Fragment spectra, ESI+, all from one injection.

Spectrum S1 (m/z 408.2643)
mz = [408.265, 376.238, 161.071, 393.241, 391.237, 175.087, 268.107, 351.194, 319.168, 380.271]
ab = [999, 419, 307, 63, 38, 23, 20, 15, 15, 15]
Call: Unknown. tR 66.5 min.

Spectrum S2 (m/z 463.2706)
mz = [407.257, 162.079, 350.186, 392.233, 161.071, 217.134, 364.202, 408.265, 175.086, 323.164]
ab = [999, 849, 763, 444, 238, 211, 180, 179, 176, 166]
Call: Unknown. tR 66.6 min.

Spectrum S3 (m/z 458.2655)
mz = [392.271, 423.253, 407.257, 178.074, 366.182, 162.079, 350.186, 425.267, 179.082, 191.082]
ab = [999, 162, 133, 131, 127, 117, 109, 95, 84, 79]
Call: No annotation. tR 66.7 min.

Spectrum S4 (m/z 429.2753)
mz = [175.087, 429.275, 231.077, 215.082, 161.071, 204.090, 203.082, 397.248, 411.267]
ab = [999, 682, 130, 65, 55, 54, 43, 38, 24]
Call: Not annotated. tR 66.7 min.

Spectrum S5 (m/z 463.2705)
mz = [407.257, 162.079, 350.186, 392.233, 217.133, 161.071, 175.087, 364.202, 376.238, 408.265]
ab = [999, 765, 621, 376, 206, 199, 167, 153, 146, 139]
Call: Not annotated. tR 66.7 min.

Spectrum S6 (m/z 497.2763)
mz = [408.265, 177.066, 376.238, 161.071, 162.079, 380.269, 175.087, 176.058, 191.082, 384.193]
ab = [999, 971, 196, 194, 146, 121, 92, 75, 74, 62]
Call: Unknown. tR 66.8 min.

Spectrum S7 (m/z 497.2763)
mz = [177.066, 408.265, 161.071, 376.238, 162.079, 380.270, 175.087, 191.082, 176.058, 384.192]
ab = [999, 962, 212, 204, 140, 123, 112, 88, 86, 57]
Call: No confident match or formula. tR 66.8 min.

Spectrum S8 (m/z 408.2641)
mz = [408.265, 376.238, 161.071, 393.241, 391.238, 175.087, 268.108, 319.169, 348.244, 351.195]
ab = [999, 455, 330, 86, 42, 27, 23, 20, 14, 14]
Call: No confident match or formula. tR 66.8 min.

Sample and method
Organism or sample type: Streptomyces coelicolor
MS platform: Diones UltiMate 3000
Study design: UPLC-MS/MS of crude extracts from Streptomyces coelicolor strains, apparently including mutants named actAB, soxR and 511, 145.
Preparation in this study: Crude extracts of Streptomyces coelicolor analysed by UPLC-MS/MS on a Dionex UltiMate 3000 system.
Data set: Streptomyces data August 2019
